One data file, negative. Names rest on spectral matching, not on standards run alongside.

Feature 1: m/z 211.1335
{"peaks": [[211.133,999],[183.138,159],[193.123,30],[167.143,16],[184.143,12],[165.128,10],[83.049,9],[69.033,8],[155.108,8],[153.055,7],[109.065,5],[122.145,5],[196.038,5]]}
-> Ion formula C12H19O3-; adduct and structure open. Likely class: Fatty Acyls. Energy setting: 27.5.
Assigned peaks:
211.133 C12H19O3- (precursor)
193.123 C12H17O2- (H2O lost)
183.138 C11H19O2- (CO lost)
165.128 C11H17O- (CH2O2 lost)
155.108 C9H15O2- (C3H4O lost)
153.055 C8H9O3- (C4H10 lost)

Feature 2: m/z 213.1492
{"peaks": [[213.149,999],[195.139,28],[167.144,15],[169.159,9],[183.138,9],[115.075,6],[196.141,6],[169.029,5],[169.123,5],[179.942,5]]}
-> Ion formula C12H21O3-; adduct and structure open. Energy setting: 27.5.
Assigned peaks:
213.149 C12H21O3- (precursor)
195.139 C12H19O2- (H2O lost)
183.138 C11H19O2- (CH2O lost)
169.159 C11H21O- (CO2 lost)
169.123 C10H17O2- (C2H4O lost)
167.144 C11H19O- (CH2O2 lost)

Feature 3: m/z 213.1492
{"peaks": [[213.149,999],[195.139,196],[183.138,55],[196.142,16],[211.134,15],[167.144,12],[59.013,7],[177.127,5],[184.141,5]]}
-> Ion formula C12H21O3-; adduct and structure open. Energy setting: 27.5.
Assigned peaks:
213.149 C12H21O3- (precursor)
195.139 C12H19O2- (H2O lost)
183.138 C11H19O2- (CH2O lost)
167.144 C11H19O- (CH2O2 lost)

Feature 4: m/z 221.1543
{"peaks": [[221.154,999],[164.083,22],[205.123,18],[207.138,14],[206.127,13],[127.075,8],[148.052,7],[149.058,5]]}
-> Ion formula C14H21O2-; adduct and structure open. Energy setting: 27.5.
Assigned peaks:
221.154 C14H21O2- (precursor)
207.138 C13H19O2- (CH2 lost)
205.123 C13H17O2- (CH4 lost)
164.083 C10H12O2-•

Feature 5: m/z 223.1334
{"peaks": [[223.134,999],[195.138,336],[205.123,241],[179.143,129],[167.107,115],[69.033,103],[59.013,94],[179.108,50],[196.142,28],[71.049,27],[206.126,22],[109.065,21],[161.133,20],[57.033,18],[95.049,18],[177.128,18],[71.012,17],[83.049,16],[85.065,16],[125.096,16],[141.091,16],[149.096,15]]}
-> Ion formula C13H19O3-; adduct and structure open. Energy setting: 27.5.
Assigned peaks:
223.134 C13H19O3- (precursor)
205.123 C13H17O2- (H2O lost)
195.138 C12H19O2- (CO lost)
179.143 C12H19O- (CO2 lost)
179.108 C11H15O2- (C2H4O lost)
177.128 C12H17O- (CH2O2 lost)
167.107 C10H15O2- (C3H4O lost)
161.133 C12H17- (CH2O3 lost)
125.096 C8H13O- (C5H6O2 lost)

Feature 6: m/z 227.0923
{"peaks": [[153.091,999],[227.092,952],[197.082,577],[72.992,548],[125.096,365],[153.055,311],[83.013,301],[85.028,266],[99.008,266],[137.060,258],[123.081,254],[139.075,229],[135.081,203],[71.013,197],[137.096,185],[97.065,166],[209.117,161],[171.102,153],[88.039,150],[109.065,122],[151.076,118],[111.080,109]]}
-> Ion formula C11H15O5-; adduct and structure open. Energy setting: 27.5.
Assigned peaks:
227.092 C11H15O5- (precursor)
197.082 C10H13O4- (CH2O lost)
171.102 C9H15O3- (C2O2 lost)
153.091 C9H13O2- (C2H2O3 lost)
153.055 C8H9O3- (C3H6O2 lost)
151.076 C9H11O2- (C2H4O3 lost)
137.060 C8H9O2- (C3H6O3 lost)
125.096 C8H13O-
123.081 C8H11O-

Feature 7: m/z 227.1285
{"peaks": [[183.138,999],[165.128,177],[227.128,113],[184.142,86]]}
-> Ion formula C12H19O4-; adduct and structure open. Likely class: Fatty Acyls. Energy setting: 27.5.
Assigned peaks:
227.128 C12H19O4- (precursor)
183.138 C11H19O2- (CO2 lost)
165.128 C11H17O- (CH2O3 lost)

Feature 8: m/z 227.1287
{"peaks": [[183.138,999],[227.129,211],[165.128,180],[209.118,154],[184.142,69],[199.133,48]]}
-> Ion formula C12H19O4-; adduct and structure open. Likely class: Fatty Acyls. Energy setting: 27.5.
Assigned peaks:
227.129 C12H19O4- (precursor)
209.118 C12H17O3- (H2O lost)
183.138 C11H19O2- (CO2 lost)
165.128 C11H17O- (CH2O3 lost)

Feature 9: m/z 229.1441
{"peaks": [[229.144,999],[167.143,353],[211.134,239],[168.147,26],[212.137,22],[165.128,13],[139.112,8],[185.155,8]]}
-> Neutral formula C12H22O4 ([M-H]-); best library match Dodecanedioic acid, SMILES O=C(O)CCCCCCCCCCC(=O)O. Lipid shorthand: FA 12:1;O2. Chain isomers are possible. Energy setting: 27.5.
Assigned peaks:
229.144 C12H21O4- (precursor)
211.134 C12H19O3- (H2O lost)
185.155 C11H21O2- (CO2 lost)
167.143 C11H19O- (CH2O3 lost)
165.128 C11H17O- (CH2O2 + H2O lost)
139.112 C9H15O- (C3H6O3 lost)

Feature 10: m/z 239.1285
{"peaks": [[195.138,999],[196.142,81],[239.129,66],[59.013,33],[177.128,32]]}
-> Ion formula C13H19O4-; adduct and structure open. Energy setting: 27.5.
Assigned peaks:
239.129 C13H19O4- (precursor)
195.138 C12H19O2- (CO2 lost)

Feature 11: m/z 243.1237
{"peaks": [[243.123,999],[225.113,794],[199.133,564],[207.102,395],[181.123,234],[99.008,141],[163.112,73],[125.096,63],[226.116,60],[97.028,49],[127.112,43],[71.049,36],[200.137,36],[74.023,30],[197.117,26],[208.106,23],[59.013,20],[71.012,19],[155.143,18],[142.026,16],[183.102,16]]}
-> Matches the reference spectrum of 4-Oxododecanedioic acid. Formula C12H20O5, ion [M-H]-, structure OC(=O)CCCCCCCC(=O)CCC(=O)O. Lipid shorthand: FA 12:2;O3. Belongs to Keto acids and derivatives. Energy setting: 27.5.
Assigned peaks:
243.123 C12H19O5- (precursor)
225.113 C12H17O4- (H2O lost)
207.102 C12H15O3- (2 H2O lost)
199.133 C11H19O3- (CO2 lost)
181.123 C11H17O2- (CH2O3 lost)
163.112 C11H15O- (CH4O4 lost)
125.096 C8H13O-

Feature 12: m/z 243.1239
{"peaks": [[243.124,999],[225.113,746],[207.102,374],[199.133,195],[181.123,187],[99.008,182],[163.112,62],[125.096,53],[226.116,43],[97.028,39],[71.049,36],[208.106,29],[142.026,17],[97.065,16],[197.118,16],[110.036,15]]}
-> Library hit: 4-Oxododecanedioic acid; C12H20O5; [M-H]-; O=C(O)CCCCCCCC(=O)CCC(=O)O. In shorthand, FA 12:2;O3. Energy setting: 27.5.
Assigned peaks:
243.124 C12H19O5- (precursor)
225.113 C12H17O4- (H2O lost)
207.102 C12H15O3- (2 H2O lost)
199.133 C11H19O3- (CO2 lost)
197.118 C11H17O3- (CH2O2 lost)
181.123 C11H17O2- (CH2O3 lost)
163.112 C11H15O- (CH4O4 lost)

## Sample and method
Source given for the study: Albizia julibrissin
MS platform: Q Exactive
Study: Reference metabolome of Albizia julibrissin, several tissues, redundant spectra removed
